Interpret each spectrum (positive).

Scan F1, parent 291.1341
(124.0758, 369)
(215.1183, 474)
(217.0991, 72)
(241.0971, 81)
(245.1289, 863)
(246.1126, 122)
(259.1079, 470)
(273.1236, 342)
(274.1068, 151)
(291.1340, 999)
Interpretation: The ion is C15H19N2O4+. Confidence 0.99. Elutes at 237 s.
Annotated peaks: 124.0758 C7H10NO+ | 215.1183 C13H15N2O+ (C2H4O3 lost) | 241.0971 C14H13N2O2+ (CH6O2 lost) | 245.1289 C14H17N2O2+ (CH2O2 lost) | 246.1126 C14H16NO3+ (CH3NO lost) | 259.1079 C14H15N2O3+ (CH4O lost) | 273.1236 C15H17N2O3+ (H2O lost) | 274.1068 C15H16NO4+ (NH3 lost) | 291.1340 C15H19N2O4+ precursor

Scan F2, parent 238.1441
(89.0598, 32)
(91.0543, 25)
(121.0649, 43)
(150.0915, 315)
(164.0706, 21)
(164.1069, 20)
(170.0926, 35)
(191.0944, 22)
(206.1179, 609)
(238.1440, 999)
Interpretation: The ion is C13H20NO3+. Confidence 0.99. Elutes at 241 s.
Annotated peaks: 91.0543 C7H7+ | 121.0649 C8H9O+ | 150.0915 C9H12NO+ (C4H8O2 lost) | 206.1179 C12H16NO2+ (CH4O lost) | 238.1440 C13H20NO3+ precursor

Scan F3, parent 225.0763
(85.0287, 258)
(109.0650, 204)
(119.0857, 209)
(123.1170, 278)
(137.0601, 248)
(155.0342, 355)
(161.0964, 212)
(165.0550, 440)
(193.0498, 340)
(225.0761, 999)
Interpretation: The ion is C11H13O5+. Confidence 1.00. Elutes at 251 s.
Annotated peaks: 85.0287 C4H5O2+ | 109.0650 C7H9O+ | 119.0857 C9H11+ | 137.0601 C8H9O2+ (C3H4O3 lost) | 155.0342 C7H7O4+ (C4H6O lost) | 165.0550 C9H9O3+ (C2H4O2 lost) | 193.0498 C10H9O4+ (CH4O lost) | 225.0761 C11H13O5+ precursor

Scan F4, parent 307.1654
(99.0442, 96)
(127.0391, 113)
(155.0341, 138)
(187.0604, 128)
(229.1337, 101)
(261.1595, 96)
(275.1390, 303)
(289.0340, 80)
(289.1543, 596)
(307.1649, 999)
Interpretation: The ion is C16H23N2O4+. Confidence 0.98. Elutes at 253 s.
Annotated peaks: 99.0442 C5H7O2+ | 127.0391 C6H7O3+ | 155.0341 C7H7O4+ | 229.1337 C14H17N2O+ (C2H6O3 lost) | 261.1595 C15H21N2O2+ (CH2O2 lost) | 275.1390 C15H19N2O3+ (CH4O lost) | 289.1543 C16H21N2O3+ (H2O lost) | 307.1649 C16H23N2O4+ precursor

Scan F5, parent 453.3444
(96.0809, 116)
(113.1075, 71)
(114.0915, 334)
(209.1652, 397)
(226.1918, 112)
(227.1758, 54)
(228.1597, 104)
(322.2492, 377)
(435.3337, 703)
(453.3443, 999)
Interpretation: The ion is C24H45N4O4+. Confidence 0.99. Elutes at 263 s.
Annotated peaks: 96.0809 C6H10N+ | 113.1075 C6H13N2+ | 114.0915 C6H12NO+ | 209.1652 C12H21N2O+ | 226.1918 C12H24N3O+ | 227.1758 C12H23N2O2+ | 228.1597 C12H22NO3+ | 322.2492 C18H32N3O2+ | 435.3337 C24H43N4O3+ (H2O lost) | 453.3443 C24H45N4O4+ precursor

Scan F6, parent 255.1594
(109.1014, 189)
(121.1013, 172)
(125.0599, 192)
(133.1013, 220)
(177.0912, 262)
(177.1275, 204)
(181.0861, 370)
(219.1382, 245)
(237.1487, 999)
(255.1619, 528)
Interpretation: No annotation. Elutes at 267 s.

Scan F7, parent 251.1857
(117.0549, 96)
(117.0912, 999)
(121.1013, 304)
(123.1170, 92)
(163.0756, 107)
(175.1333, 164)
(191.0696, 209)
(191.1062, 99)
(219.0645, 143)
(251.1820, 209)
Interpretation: Ion C12H27O5+, likely [M+H]+ of C12H26O5; structure open. Likely class: Organooxygen compounds. Confidence 0.95. Elutes at 268 s.
Annotated peaks: 117.0549 C5H9O3+ | 117.0912 C6H13O2+ | 121.1013 C9H13+ | 123.1170 C9H15+ | 175.1333 C9H19O3+ (C3H8O2 lost)

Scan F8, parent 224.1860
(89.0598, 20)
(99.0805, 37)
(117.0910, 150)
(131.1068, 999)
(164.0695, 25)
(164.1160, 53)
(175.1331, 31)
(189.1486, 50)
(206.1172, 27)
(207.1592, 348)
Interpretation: Ion C10H26NO4+, likely [M+NH4]+ of C10H22O4; structure open. Likely class: Organooxygen compounds. Confidence 0.98. Elutes at 271 s.
Annotated peaks: 117.0910 C6H13O2+ | 131.1068 C7H15O2+ (C3H11NO2 lost) | 189.1486 C10H21O3+ (H2O + NH3 lost) | 207.1592 C10H23O4+ (NH3 lost)
Possible structures for C10H22O4 [M+NH4]+ (probability): 0.08 COCC(C)OCC(C)OCC(C)O | 0.07 3-[3-(3-methoxypropoxy)propoxy]propan-1-ol, COCCCOCCCOCCCO | 0.07 1-[1-(2-methoxypropoxy)propan-2-yloxy]propan-2-ol, COC(C)COCC(C)OCC(C)O | 0.03 1-[2-(2-methoxypropoxy)propoxy]propan-2-ol, COC(C)COC(C)COCC(C)O | 0.75 other

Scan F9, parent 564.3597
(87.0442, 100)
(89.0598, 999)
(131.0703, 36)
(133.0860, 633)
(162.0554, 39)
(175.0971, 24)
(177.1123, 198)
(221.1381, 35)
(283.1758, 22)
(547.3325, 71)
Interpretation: [M+NH4]+ of dodecaethylene glycol (C24H50O13); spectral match. OCCOCCOCCOCCOCCOCCOCCOCCOCCOCCOCCOCCO. Elutes at 271 s.
Annotated peaks: 87.0442 C4H7O2+ | 89.0598 C4H9O2+ | 131.0703 C6H11O3+ | 133.0860 C6H13O3+ | 175.0971 C8H15O4+ | 177.1123 C8H17O4+ | 221.1381 C10H21O5+ | 547.3325 C24H51O13+ (NH3 lost)

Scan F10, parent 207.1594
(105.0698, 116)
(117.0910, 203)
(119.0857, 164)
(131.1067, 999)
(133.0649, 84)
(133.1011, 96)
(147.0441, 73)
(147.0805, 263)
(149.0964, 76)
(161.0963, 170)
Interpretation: Ion C10H23O4+, likely [M+H]+ of C10H22O4; structure open. Confidence 0.98. Elutes at 277 s.
Annotated peaks: 105.0698 C8H9+ | 117.0910 C6H13O2+ (C4H10O2 lost) | 119.0857 C9H11+ (CH12O4 lost) | 131.1067 C7H15O2+ (C3H8O2 lost)

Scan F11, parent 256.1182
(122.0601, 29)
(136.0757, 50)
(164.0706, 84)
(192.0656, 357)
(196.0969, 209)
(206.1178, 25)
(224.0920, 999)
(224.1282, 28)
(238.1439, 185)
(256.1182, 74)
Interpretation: Ion C12H18NO5+, likely [M+H]+ of C12H17NO5; structure open. Confidence 0.94. Elutes at 282 s.
Annotated peaks: 136.0757 C8H10NO+ | 164.0706 C9H10NO2+ (C3H8O3 lost) | 192.0656 C10H10NO3+ (C2H8O2 lost) | 196.0969 C10H14NO3+ (C2H4O2 lost) | 224.0920 C11H14NO4+ (CH4O lost) | 256.1182 C12H18NO5+ precursor
Possible structures for C12H17NO5 [M+H]+ (probability): 0.08 COC(=O)CCC1(C)C=C(CC(=O)OC)NC1=O | 0.06 COC(=O)C=C1CNC(=O)C1(C)CCC(=O)OC | 0.04 COC(=O)CCC1C(=O)NC2(C)OC(=O)CC12C | 0.82 other

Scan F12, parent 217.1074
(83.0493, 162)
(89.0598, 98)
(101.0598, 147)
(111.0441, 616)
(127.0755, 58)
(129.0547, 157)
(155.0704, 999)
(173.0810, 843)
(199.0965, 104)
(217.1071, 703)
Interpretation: The ion is C10H17O5+. May be an in-source fragment. Confidence 0.99. Elutes at 287 s.
Annotated peaks: 83.0493 C5H7O+ | 89.0598 C4H9O2+ | 101.0598 C5H9O2+ | 111.0441 C6H7O2+ | 127.0755 C7H11O2+ (C3H6O3 lost) | 129.0547 C6H9O3+ (C4H8O2 lost) | 155.0704 C8H11O3+ (C2H6O2 lost) | 173.0810 C8H13O4+ (C2H4O lost) | 199.0965 C10H15O4+ (H2O lost) | 217.1071 C10H17O5+ precursor

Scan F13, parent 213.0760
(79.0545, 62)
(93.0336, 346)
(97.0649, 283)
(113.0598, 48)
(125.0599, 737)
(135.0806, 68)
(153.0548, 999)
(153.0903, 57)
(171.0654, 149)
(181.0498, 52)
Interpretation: Ion C10H13O5+, likely [M+H]+ of C10H12O5; structure open. Confidence 0.72. Elutes at 288 s.
Annotated peaks: 79.0545 C6H7+ | 93.0336 C6H5O+ | 97.0649 C6H9O+ | 113.0598 C6H9O2+ | 125.0599 C7H9O2+ (C3H4O3 lost) | 135.0806 C9H11O+ (CH2O4 lost) | 153.0548 C8H9O3+ (C2H4O2 lost) | 171.0654 C8H11O4+ (C2H2O lost) | 181.0498 C9H9O4+ (CH4O lost)

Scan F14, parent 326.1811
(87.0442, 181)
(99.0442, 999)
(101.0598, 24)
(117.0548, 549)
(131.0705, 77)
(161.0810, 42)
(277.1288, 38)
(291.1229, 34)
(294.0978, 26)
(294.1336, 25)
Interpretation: Ion C13H28NO8+, likely [M+NH4]+ of C13H24O8; structure open. Likely class: Carboxylic acids and derivatives. Confidence 0.97. Elutes at 296 s.
Annotated peaks: 87.0442 C4H7O2+ | 99.0442 C5H7O2+ | 117.0548 C5H9O3+ | 131.0705 C6H11O3+ | 161.0810 C7H13O4+
Possible structures for C13H24O8 [M+NH4]+ (probability): 0.26 COC(=O)CCOCCOCCOCCOCCC(=O)O | 0.16 COC(=O)CCOCCOCCOCCOCC(=O)OC | 0.58 other

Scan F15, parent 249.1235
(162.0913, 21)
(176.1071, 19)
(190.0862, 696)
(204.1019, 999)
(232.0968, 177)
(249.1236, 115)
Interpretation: Ion C13H17N2O3+, likely [M+H]+ of C13H16N2O3; structure open. Confidence 0.93. Elutes at 297 s.
Annotated peaks: 190.0862 C11H12NO2+ (C2H5NO lost) | 204.1019 C12H14NO2+ (CH3NO lost) | 232.0968 C13H14NO3+ (NH3 lost) | 249.1236 C13H17N2O3+ precursor
Possible structures for C13H16N2O3 [M+H]+ (probability): 0.30 2-(5-methoxy-1,3-dimethyl-2-oxoindol-3-yl)acetamide, COc1ccc2c(c1)C(C)(CC(N)=O)C(=O)N2C | 0.70 other

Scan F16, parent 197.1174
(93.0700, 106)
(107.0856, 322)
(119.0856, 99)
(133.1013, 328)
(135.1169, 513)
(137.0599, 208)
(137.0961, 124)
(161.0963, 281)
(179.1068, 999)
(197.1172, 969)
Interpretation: Neutral formula C11H16O3 ([M+H]+); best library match Loliolide, SMILES CC1(C)CC(O)CC2(C)OC(=O)C=C12. Elutes at 299 s.
Annotated peaks: 93.0700 C7H9+ | 107.0856 C8H11+ (C3H6O3 lost) | 119.0856 C9H11+ (C2H6O3 lost) | 133.1013 C10H13+ (CH2O2 + H2O lost) | 135.1169 C10H15+ (CH2O3 lost) | 137.0599 C8H9O2+ (C3H8O lost) | 137.0961 C9H13O+ (C2H4O2 lost) | 161.0963 C11H13O+ (2 H2O lost) | 179.1068 C11H15O2+ (H2O lost) | 197.1172 C11H17O3+ precursor

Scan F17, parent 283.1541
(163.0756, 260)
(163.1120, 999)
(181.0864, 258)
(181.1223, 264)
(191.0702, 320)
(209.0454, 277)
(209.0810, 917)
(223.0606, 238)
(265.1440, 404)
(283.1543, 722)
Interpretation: The ion is C15H23O5+. Confidence 1.00. Elutes at 301 s.
Annotated peaks: 163.0756 C10H11O2+ | 163.1120 C11H15O+ | 181.0864 C10H13O3+ | 181.1223 C11H17O2+ | 209.0810 C11H13O4+ (C4H10O lost) | 265.1440 C15H21O4+ (H2O lost) | 283.1543 C15H23O5+ precursor

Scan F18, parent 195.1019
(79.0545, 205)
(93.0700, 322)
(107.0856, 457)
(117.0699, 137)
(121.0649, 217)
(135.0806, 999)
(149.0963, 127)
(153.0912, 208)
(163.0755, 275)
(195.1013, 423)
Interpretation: Level 3: related to the [M+H-H2O]+ ion of Genipin, COC(=O)C1=COC(O)C2C(CO)=CCC12, with +H2 -O (-13.9793 Da). 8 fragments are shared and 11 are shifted. Ion formula C11H15O3+. Treat the relationship as a lead only. Elutes at 303 s.
Annotated peaks: 79.0545 C6H7+ | 93.0700 C7H9+ | 107.0856 C8H11+ (C3H4O3 lost) | 117.0699 C9H9+ (C2H6O3 lost) | 121.0649 C8H9O+ (C3H6O2 lost) | 135.0806 C9H11O+ (C2H4O2 lost) | 149.0963 C10H13O+ (CH2O2 lost) | 153.0912 C9H13O2+ (C2H2O lost) | 163.0755 C10H11O2+ (CH4O lost) | 195.1013 C11H15O3+ precursor

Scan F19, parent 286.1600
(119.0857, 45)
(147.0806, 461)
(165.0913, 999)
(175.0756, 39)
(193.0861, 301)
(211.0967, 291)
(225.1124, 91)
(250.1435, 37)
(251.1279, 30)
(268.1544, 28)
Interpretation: Unassigned. Elutes at 303 s.

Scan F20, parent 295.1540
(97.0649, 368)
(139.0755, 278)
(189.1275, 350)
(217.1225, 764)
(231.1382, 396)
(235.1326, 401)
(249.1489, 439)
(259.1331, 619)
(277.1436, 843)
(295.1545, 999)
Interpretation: The ion is C16H23O5+. Confidence 1.00. Elutes at 308 s.
Annotated peaks: 97.0649 C6H9O+ | 139.0755 C8H11O2+ | 189.1275 C13H17O+ | 217.1225 C14H17O2+ (C2H6O3 lost) | 231.1382 C15H19O2+ (CH2O2 + H2O lost) | 235.1326 C14H19O3+ (C2H4O2 lost) | 249.1489 C15H21O3+ (CH2O2 lost) | 259.1331 C16H19O3+ (2 H2O lost) | 277.1436 C16H21O4+ (H2O lost) | 295.1545 C16H23O5+ precursor

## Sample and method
Source given for the study: environmental samples
Instrument: Q Exactive
Study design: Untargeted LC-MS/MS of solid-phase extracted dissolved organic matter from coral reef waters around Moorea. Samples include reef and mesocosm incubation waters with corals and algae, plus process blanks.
Sample: setting: coral reef, Moorea; material: reef seawater dissolved organic matter (PPL extract); extract: solid-phase extraction (PPL)
Study: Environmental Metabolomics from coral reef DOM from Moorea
